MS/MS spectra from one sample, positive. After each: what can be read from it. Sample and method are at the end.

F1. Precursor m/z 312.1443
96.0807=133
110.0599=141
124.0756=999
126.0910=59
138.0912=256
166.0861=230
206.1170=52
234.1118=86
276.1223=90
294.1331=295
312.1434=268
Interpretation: Ion formula C15H22NO6+; adduct and structure open. RT 264 s.
Peak assignments: 312.1434 precursor; 294.1331 C15H20NO5+ (loss of H2O); 276.1223 C15H18NO4+ (loss of 2 H2O); 234.1118 C13H16NO3+ (loss of C2H6O3); 206.1170 C12H16NO2+; 166.0861 C9H12NO2+; 138.0912 C8H12NO+; 126.0910 C7H12NO+; 124.0756 C7H10NO+; 110.0599 C6H8NO+; 96.0807 C6H10N+

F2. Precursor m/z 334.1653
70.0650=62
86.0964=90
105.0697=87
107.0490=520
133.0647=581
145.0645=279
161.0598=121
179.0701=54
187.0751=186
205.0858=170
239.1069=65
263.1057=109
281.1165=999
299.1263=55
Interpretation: C18H24NO5+; most likely C18H20O5 as [M+NH4]+. No structure assigned. RT 264 s.
Peak assignments: 299.1263 C18H19O4+ (loss of H2O + NH3); 281.1165 C18H17O3+ (loss of 2 H2O + NH3); 263.1057 C18H15O2+ (loss of H9NO3); 239.1069 C16H15O2+ (loss of C2H9NO3); 205.0858 C12H13O3+; 187.0751 C12H11O2+; 179.0701 C10H11O3+; 161.0598 C10H9O2+; 145.0645 C10H9O+; 133.0647 C9H9O+; 107.0490 C7H7O+; 105.0697 C8H9+

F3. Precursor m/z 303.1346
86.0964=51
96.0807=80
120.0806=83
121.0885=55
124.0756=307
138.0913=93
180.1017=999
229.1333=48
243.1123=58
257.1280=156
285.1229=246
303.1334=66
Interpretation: Ion formula C16H19N2O4+; adduct and structure open. RT 265 s.
Peak assignments: 303.1334 precursor; 285.1229 C16H17N2O3+ (loss of H2O); 257.1280 C15H17N2O2+ (loss of CH2O2); 243.1123 C14H15N2O2+ (loss of C2H4O2); 229.1333 C14H17N2O+ (loss of C2H2O3); 180.1017 C10H14NO2+; 138.0913 C8H12NO+; 124.0756 C7H10NO+; 120.0806 C8H10N+; 96.0807 C6H10N+; 86.0964 C5H12N+

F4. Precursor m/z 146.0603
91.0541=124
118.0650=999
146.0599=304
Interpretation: Ion formula C9H8NO+; adduct and structure open. RT 267 s.
Peak assignments: 146.0599 precursor; 118.0650 C8H8N+ (loss of CO); 91.0541 C7H7+ (loss of C2HNO)

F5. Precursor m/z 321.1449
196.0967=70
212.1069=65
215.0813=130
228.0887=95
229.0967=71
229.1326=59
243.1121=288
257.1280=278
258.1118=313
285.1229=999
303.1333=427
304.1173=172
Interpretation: Best ion formula, uncertain: C16H21N2O5+. RT 267 s.
Peak assignments: 304.1173 C16H18NO5+ (loss of NH3); 303.1333 C16H19N2O4+ (loss of H2O); 285.1229 C16H17N2O3+ (loss of 2 H2O); 258.1118 C15H16NO3+ (loss of CH5NO2); 257.1280 C15H17N2O2+ (loss of CH2O2 + H2O); 243.1121 C14H15N2O2+ (loss of C2H6O3); 229.1326 C14H17N2O+ (loss of C2H4O4); 229.0967 C13H13N2O2+ (loss of C3H8O3); 215.0813 C12H11N2O2+; 212.1069 C14H14NO+; 196.0967 C10H14NO3+

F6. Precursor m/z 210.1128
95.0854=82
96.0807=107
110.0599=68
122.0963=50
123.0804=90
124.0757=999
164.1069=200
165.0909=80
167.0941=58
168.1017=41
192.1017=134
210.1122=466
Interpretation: C11H16NO3+; most likely C11H15NO3 as [M+H]+. No structure assigned. RT 271 s.
Peak assignments: 210.1122 precursor; 192.1017 C11H14NO2+ (loss of H2O); 168.1017 C9H14NO2+ (loss of C2H2O); 165.0909 C10H13O2+ (loss of CH3NO); 164.1069 C10H14NO+ (loss of CH2O2); 124.0757 C7H10NO+ (loss of C4H6O2); 123.0804 C8H11O+ (loss of C3H5NO2); 122.0963 C8H12N+ (loss of C3H4O3); 110.0599 C6H8NO+; 96.0807 C6H10N+; 95.0854 C7H11+

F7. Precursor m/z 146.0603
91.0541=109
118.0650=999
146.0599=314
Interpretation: Ion formula C9H8NO+; adduct and structure open. RT 271 s.
Peak assignments: 146.0599 precursor; 118.0650 C8H8N+ (loss of CO); 91.0541 C7H7+ (loss of C2HNO)

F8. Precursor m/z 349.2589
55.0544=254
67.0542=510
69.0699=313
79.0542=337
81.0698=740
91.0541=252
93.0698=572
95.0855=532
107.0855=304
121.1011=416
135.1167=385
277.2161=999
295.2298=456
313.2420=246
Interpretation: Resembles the [M+H]+ spectrum of FA 18:1;O2 (m/z 315.2530); the precursor differs by +H2O2. 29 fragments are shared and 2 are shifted. Likely C18H36O6, observed as [M+H]+. The formula is firmer than the structure. RT 274 s.
Peak assignments: 135.1167 C10H15+; 121.1011 C9H13+; 107.0855 C8H11+; 95.0855 C7H11+; 93.0698 C7H9+; 91.0541 C7H7+; 81.0698 C6H9+; 79.0542 C6H7+; 69.0699 C5H9+; 67.0542 C5H7+; 55.0544 C4H7+

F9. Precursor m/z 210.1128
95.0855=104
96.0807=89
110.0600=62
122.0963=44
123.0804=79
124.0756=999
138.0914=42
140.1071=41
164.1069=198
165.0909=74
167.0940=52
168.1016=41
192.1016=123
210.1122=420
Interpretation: C11H16NO3+; most likely C11H15NO3 as [M+H]+. No structure assigned. RT 274 s.
Peak assignments: 210.1122 precursor; 192.1016 C11H14NO2+ (loss of H2O); 168.1016 C9H14NO2+ (loss of C2H2O); 165.0909 C10H13O2+ (loss of CH3NO); 164.1069 C10H14NO+ (loss of CH2O2); 140.1071 C8H14NO+ (loss of C3H2O2); 138.0914 C8H12NO+ (loss of C3H4O2); 124.0756 C7H10NO+ (loss of C4H6O2); 123.0804 C8H11O+ (loss of C3H5NO2); 122.0963 C8H12N+ (loss of C3H4O3); 110.0600 C6H8NO+; 96.0807 C6H10N+; 95.0855 C7H11+

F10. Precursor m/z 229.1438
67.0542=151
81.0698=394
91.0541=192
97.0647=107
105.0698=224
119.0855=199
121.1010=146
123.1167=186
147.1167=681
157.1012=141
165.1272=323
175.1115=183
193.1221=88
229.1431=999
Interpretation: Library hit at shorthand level: FA 12:2;O2 | C12H20O4 | [M+H]+. (fatty acid). RT 275 s.
Peak assignments: 229.1431 precursor; 193.1221 C12H17O2+ (loss of 2 H2O); 175.1115 C12H15O+ (loss of 3 H2O); 165.1272 C11H17O+ (loss of CH2O2 + H2O); 157.1012 C12H13+ (loss of H8O4); 147.1167 C11H15+ (loss of CH6O4); 123.1167 C9H15+; 121.1010 C9H13+; 119.0855 C9H11+; 105.0698 C8H9+; 97.0647 C6H9O+; 91.0541 C7H7+; 81.0698 C6H9+; 67.0542 C5H7+

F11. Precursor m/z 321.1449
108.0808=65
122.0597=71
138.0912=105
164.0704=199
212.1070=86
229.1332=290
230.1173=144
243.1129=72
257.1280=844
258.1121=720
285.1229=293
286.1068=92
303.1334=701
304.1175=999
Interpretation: Ion formula C16H21N2O5+; adduct and structure open. RT 275 s.
Peak assignments: 304.1175 C16H18NO5+ (loss of NH3); 303.1334 C16H19N2O4+ (loss of H2O); 286.1068 C16H16NO4+ (loss of H2O + NH3); 285.1229 C16H17N2O3+ (loss of 2 H2O); 258.1121 C15H16NO3+ (loss of CH5NO2); 257.1280 C15H17N2O2+ (loss of CH2O2 + H2O); 243.1129 C14H15N2O2+ (loss of C2H6O3); 230.1173 C14H16NO2+ (loss of C2H5NO3); 229.1332 C14H17N2O+ (loss of C2H4O4); 212.1070 C14H14NO+; 164.0704 C9H10NO2+; 138.0912 C8H12NO+; 122.0597 C7H8NO+; 108.0808 C7H10N+

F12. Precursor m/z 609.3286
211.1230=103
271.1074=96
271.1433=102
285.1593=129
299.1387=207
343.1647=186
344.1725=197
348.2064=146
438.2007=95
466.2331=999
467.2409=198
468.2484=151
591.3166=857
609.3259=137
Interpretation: C33H45N4O7+; most likely C33H44N4O7 as [M+H]+. No structure assigned. Class: Tetrapyrroles and derivatives. RT 276 s.
Peak assignments: 609.3259 precursor; 591.3166 C33H43N4O6+ (loss of H2O); 468.2484 C26H34N3O5+; 466.2331 C26H32N3O5+; 438.2007 C24H28N3O5+; 348.2064 C22H26N3O+; 344.1725 C19H24N2O4+•; 343.1647 C19H23N2O4+; 299.1387 C17H19N2O3+; 285.1593 C17H21N2O2+; 271.1433 C16H19N2O2+; 271.1074 C15H15N2O3+; 211.1230 C14H15N2+

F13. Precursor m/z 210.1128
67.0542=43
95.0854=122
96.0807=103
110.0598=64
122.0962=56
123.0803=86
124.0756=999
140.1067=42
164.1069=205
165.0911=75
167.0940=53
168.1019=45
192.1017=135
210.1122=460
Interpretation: Ion formula C11H16NO3+; adduct and structure open. RT 278 s.
Peak assignments: 210.1122 precursor; 192.1017 C11H14NO2+ (loss of H2O); 168.1019 C9H14NO2+ (loss of C2H2O); 165.0911 C10H13O2+ (loss of CH3NO); 164.1069 C10H14NO+ (loss of CH2O2); 140.1067 C8H14NO+ (loss of C3H2O2); 124.0756 C7H10NO+ (loss of C4H6O2); 123.0803 C8H11O+ (loss of C3H5NO2); 122.0962 C8H12N+ (loss of C3H4O3); 110.0598 C6H8NO+; 96.0807 C6H10N+; 95.0854 C7H11+; 67.0542 C5H7+

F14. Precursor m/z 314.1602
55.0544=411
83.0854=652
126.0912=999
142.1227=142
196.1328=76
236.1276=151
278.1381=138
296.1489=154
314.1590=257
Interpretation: Ion formula C15H24NO6+; adduct and structure open. Class: Carboxylic acids and derivatives. RT 278 s.
Peak assignments: 314.1590 precursor; 296.1489 C15H22NO5+ (loss of H2O); 278.1381 C15H20NO4+ (loss of 2 H2O); 236.1276 C13H18NO3+ (loss of C2H6O3); 196.1328 C11H18NO2+; 142.1227 C8H16NO+; 126.0912 C7H12NO+; 83.0854 C6H11+; 55.0544 C4H7+

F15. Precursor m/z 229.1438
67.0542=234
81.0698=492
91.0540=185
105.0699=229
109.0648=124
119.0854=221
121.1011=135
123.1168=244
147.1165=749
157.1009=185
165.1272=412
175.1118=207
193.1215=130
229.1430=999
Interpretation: FA 12:2;O2, C12H20O4, [M+H]+ (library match). Compound class: fatty acid. RT 279 s.
Peak assignments: 229.1430 precursor; 193.1215 C12H17O2+ (loss of 2 H2O); 175.1118 C12H15O+ (loss of 3 H2O); 165.1272 C11H17O+ (loss of CH2O2 + H2O); 157.1009 C12H13+ (loss of H8O4); 147.1165 C11H15+ (loss of CH6O4); 123.1168 C9H15+; 121.1011 C9H13+; 119.0854 C9H11+; 109.0648 C7H9O+; 105.0699 C8H9+; 91.0540 C7H7+; 81.0698 C6H9+; 67.0542 C5H7+

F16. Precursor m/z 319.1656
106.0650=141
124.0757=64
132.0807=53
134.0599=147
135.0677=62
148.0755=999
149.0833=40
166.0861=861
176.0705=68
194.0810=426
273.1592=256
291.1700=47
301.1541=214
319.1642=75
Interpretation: Ion formula C17H23N2O4+; adduct and structure open. RT 281 s.
Peak assignments: 319.1642 precursor; 301.1541 C17H21N2O3+ (loss of H2O); 291.1700 C16H23N2O3+ (loss of CO); 273.1592 C16H21N2O2+ (loss of CH2O2); 194.0810 C10H12NO3+; 176.0705 C10H10NO2+; 166.0861 C9H12NO2+; 148.0755 C9H10NO+; 134.0599 C8H8NO+; 132.0807 C9H10N+; 124.0757 C7H10NO+; 106.0650 C7H8N+

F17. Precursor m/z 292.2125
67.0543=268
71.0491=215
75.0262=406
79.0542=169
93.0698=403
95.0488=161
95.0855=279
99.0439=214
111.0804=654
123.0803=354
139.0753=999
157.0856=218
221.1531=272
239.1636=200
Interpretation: C14H30NO5+; most likely C14H26O5 as [M+NH4]+. No structure assigned. RT 281 s.
Peak assignments: 239.1636 C14H23O3+ (loss of 2 H2O + NH3); 221.1531 C14H21O2+ (loss of H9NO3); 157.0856 C8H13O3+; 139.0753 C8H11O2+; 123.0803 C8H11O+; 111.0804 C7H11O+; 99.0439 C5H7O2+; 95.0855 C7H11+; 95.0488 C6H7O+; 93.0698 C7H9+; 79.0542 C6H7+; 71.0491 C4H7O+; 67.0543 C5H7+
Possible structures for C14H26O5 [M+NH4]+ (probability): CCCCCC(O)C1CC(O)C(CCCC(=O)O)O1 0.14; none of these 0.86

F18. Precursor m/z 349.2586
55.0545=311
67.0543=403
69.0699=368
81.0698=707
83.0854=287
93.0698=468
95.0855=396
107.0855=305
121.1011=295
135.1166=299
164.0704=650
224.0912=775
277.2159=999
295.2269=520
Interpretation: C18H37O6+; most likely C18H36O6 as [M+H]+. No structure assigned. Class: Fatty Acyls. RT 282 s.
Peak assignments: 295.2269 C18H31O3+ (loss of 3 H2O); 277.2159 C18H29O2+ (loss of H8O4); 135.1166 C10H15+; 121.1011 C9H13+; 107.0855 C8H11+; 95.0855 C7H11+; 93.0698 C7H9+; 83.0854 C6H11+; 81.0698 C6H9+; 69.0699 C5H9+; 67.0543 C5H7+; 55.0545 C4H7+
Possible structures for C18H36O6 [M+H]+ (probability): 9,10,12,13-Tetrahydroxyoctadecanoic acid, CCCCCC(O)C(O)CC(O)C(O)CCCCCCCC(=O)O 0.19; O=C(O)CCCCCCCC(O)CCC(O)C(O)CCCCCO (in silico) 0.05; none of these 0.76

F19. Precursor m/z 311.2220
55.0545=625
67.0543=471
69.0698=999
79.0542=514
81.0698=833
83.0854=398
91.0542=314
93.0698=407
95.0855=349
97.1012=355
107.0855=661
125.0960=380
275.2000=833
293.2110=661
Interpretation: Ion formula C18H31O4+; adduct and structure open. RT 283 s.
Peak assignments: 293.2110 C18H29O3+ (loss of H2O); 275.2000 C18H27O2+ (loss of 2 H2O); 125.0960 C8H13O+; 107.0855 C8H11+; 97.1012 C7H13+; 95.0855 C7H11+; 93.0698 C7H9+; 91.0542 C7H7+; 83.0854 C6H11+; 81.0698 C6H9+; 79.0542 C6H7+; 69.0698 C5H9+; 67.0543 C5H7+; 55.0545 C4H7+

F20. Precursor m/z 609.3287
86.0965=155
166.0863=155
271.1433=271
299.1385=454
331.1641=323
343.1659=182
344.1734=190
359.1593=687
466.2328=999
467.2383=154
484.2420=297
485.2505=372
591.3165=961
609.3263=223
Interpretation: C33H45N4O7+; most likely C33H44N4O7 as [M+H]+. No structure assigned. Class: Tetrapyrroles and derivatives. RT 283 s.
Peak assignments: 609.3263 precursor; 591.3165 C33H43N4O6+ (loss of H2O); 485.2505 C26H35N3O6+•; 484.2420 C26H34N3O6+; 466.2328 C26H32N3O5+; 359.1593 C19H23N2O5+; 344.1734 C19H24N2O4+•; 343.1659 C19H23N2O4+; 331.1641 C18H23N2O4+; 299.1385 C17H19N2O3+; 271.1433 C16H19N2O2+; 166.0863 C9H12NO2+; 86.0965 C5H12N+

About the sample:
Source: Mus musculus
Mass spectrometer: Q Exactive
Dataset: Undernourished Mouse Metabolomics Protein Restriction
